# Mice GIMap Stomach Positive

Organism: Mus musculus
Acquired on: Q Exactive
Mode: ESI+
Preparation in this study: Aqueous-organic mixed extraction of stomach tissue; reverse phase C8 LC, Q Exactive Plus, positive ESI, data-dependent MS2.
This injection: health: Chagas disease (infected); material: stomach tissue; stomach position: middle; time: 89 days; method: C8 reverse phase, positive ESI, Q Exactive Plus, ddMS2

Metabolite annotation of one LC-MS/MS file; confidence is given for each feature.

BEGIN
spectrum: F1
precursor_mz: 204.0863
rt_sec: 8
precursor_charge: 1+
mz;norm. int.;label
60.045;12;C2H6NO+
84.044;98;C4H6NO+
91.054;16;
96.044;28;C5H6NO+
97.028;22;C5H5O2+
98.060;22;C5H8NO+
105.070;18;
109.028;11;C6H5O2+ (C2H9NO3 lost)
126.055;94;C6H8NO2+ (C2H6O3 lost)
138.055;100;C7H8NO2+ (CH6O3 lost)
144.065;44;C6H10NO3+ (C2H4O2 lost)
168.066;12;C8H10NO3+ (2 H2O lost)
186.076;14;C8H12NO4+ (H2O lost)
204.086;18;C8H14NO5+ (precursor)
END
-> N-acetylglucosamine, C8H15NO6, [M+H-H2O]+, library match (level 2). SMILES CC(=O)NC1C(O)OC(CO)C(O)C1O Alternative with the same formula: N-Acetyl-D-Mannosamine (CC(=O)NC(C=O)C(O)C(O)C(O)CO).

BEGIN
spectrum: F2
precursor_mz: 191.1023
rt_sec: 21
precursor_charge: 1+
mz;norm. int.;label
56.050;20;C3H6N+
60.045;17;C2H6NO+
74.060;100;C3H8NO+
84.044;10;C4H6NO+
88.021;68;
90.055;8;C3H8NO2+
102.055;7;C4H8NO2+ (C3H7NO2 lost)
104.071;10;C4H10NO2+ (C3H5NO2 lost)
113.008;9;
120.065;33;C4H10NO3+ (C3H5NO lost)
131.019;31;
159.014;15;
173.092;7;C7H13N2O3+ (H2O lost)
177.024;8;
END
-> Ion C7H15N2O4+, likely [M+H]+ of C7H14N2O4; structure open. Confidence 0.94.
Possible structures for C7H14N2O4 [M+H]+ (probability): alanyl-threonine, CC(N)C(=O)NC(C(=O)O)C(C)O 0.47 | 2-(3-aminopropanoylamino)-3-hydroxybutanoic acid, CC(O)C(NC(=O)CCN)C(=O)O 0.03 | none of these 0.50

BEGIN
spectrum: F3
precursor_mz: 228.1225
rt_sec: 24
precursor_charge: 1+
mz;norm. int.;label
70.065;5;C4H8N+
84.081;11;C5H10N+
86.096;5;C5H12N+
96.081;18;C6H10N+
112.050;11;
124.076;6;C7H10NO+
126.091;11;C7H12NO+
150.091;7;C9H12NO+ (C2H6O3 lost)
152.070;6;C8H10NO2+ (C3H8O2 lost)
168.102;11;C9H14NO2+ (C2H4O2 lost)
169.986;11;
182.117;6;C10H16NO2+ (CH2O2 lost)
210.112;30;C11H16NO3+ (H2O lost)
228.122;100;C11H18NO4+ (precursor)
END
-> The ion is C11H18NO4+. Confidence 0.98.

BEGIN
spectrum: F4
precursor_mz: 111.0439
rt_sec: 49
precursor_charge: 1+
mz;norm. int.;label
53.039;3;C4H5+ (C2H2O2 lost)
55.018;4;C3H3O+ (C3H4O lost)
55.054;41;C4H7+ (C2O2 lost)
56.965;2;
65.039;10;C5H5+ (CH2O2 lost)
68.050;7;
69.034;4;C4H5O+ (C2H2O lost)
82.052;9;
83.049;47;C5H7O+ (CO lost)
83.060;18;
88.004;4;
93.045;2;
94.029;5;
111.044;100;C6H7O2+ (precursor)
END
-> The ion is C6H7O2+. Possibly formed in the source. Confidence 1.00.

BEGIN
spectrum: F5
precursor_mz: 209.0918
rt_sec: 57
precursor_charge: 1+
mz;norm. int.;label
70.065;100;C4H8N+
72.081;24;C4H10N+
84.044;57;C4H6NO+
84.081;24;C5H10N+
86.096;31;
123.023;29;
129.102;19;
133.007;14;
135.023;58;
145.007;15;
163.018;33;
173.039;14;
181.097;57;C9H13N2O2+ (CO lost)
209.092;42;C10H13N2O3+ (precursor)
END
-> The ion is C10H13N2O3+. Confidence 0.90.
Possible structures (probability): Cyclo(Pro-Glu), O=C(O)CCC1NC(=O)C2CCCN2C1=O as [M+H-H2O]+ 0.14 | 1,7-diazatricyclo[7.3.0.03,7]dodecane-2,6,8-trione, O=C1C2CCC(=O)N2C(=O)C2CCCN12 as [M+H]+ 0.07 | PyroGlu-Pro, O=C1CCC(C(=O)N2CCCC2C(=O)O)N1 as [M+H-H2O]+ 0.06 | none of these 0.73
